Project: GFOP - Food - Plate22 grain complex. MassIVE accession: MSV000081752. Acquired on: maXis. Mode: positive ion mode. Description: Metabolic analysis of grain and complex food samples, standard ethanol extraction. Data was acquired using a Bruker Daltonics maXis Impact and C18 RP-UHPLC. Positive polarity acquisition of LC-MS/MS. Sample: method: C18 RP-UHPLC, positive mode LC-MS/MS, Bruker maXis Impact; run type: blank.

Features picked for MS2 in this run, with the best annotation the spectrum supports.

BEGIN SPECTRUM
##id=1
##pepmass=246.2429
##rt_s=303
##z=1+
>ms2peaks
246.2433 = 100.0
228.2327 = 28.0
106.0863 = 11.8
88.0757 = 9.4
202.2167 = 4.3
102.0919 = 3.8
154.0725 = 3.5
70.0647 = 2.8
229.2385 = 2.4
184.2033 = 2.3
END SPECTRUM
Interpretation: Ion formula C14H32NO2+; adduct and structure open. Estimated probability 1.00.
Annotated peaks: 202.2167 C12H28NO+; 228.2327 C14H30NO+; 246.2433 C14H32NO2+ (precursor)

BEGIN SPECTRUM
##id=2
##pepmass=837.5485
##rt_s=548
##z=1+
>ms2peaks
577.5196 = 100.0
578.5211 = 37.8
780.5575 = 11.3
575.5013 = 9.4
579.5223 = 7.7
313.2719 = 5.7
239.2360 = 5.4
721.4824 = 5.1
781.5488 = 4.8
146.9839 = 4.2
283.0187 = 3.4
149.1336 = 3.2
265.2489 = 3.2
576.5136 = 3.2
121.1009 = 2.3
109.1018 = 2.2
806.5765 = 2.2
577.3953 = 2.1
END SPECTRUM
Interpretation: Ion C43H82O13P+, likely [M+H]+ of C43H81O13P; structure open. Estimated probability 0.97.
Annotated peaks: 146.9839 C4H4O4P+; 239.2360 C16H31O+; 575.5013 C37H67O4+; 577.5196 C37H69O4+; 721.4824 C41H70O8P+

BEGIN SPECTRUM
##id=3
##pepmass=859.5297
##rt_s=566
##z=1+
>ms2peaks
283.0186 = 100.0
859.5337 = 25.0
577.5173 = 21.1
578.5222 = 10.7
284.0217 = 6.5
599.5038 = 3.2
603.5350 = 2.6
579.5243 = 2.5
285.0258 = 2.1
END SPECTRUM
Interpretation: Ion C43H81NaO13P+, likely [M+Na]+ of C43H81O13P; structure open. Estimated probability 0.97.
Annotated peaks: 283.0186 C6H13NaO9P+; 859.5337 C43H81NaO13P+ (precursor)

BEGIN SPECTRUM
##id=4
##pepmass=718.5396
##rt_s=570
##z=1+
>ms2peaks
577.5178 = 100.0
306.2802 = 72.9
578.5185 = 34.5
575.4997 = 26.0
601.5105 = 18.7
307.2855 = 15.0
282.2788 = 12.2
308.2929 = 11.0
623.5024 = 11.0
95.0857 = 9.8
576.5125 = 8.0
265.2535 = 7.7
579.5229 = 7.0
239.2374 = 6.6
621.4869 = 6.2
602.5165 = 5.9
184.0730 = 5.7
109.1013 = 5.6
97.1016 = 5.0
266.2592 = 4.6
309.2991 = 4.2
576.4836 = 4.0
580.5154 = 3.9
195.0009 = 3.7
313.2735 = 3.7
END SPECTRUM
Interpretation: Ion formula C39H77NO8P+; adduct and structure open. Estimated probability 0.98.
Annotated peaks: 95.0857 C7H11+; 97.1016 C7H13+; 109.1013 C8H13+; 184.0730 C5H15NO4P+; 239.2374 C16H31O+; 265.2535 C18H33O+; 282.2788 C18H36NO+; 306.2802 C20H36NO+; 576.5125 C33H71NO4P+; 577.5178 C37H69O4+; 621.4869 C34H70O7P+; 623.5024 C34H72O7P+

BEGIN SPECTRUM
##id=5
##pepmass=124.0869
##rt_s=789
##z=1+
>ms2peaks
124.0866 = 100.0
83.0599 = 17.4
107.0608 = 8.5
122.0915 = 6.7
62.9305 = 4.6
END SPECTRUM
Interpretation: Ion formula C6H10N3+; adduct and structure open. Estimated probability 1.00.
Annotated peaks: 83.0599 C4H7N2+; 107.0608 C6H7N2+; 124.0866 C6H10N3+ (precursor)

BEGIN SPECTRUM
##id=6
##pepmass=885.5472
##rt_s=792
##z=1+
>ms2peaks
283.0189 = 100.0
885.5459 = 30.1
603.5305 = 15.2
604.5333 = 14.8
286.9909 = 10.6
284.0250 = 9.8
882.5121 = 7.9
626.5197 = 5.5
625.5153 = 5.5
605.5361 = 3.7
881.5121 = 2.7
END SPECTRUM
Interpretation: Ion C45H83NaO13P+, likely [M+Na]+ of C45H83O13P; structure open. Estimated probability 0.96.
Annotated peaks: 283.0189 C6H13NaO9P+; 603.5305 C37H72NaO4+; 885.5459 C45H83NaO13P+ (precursor)
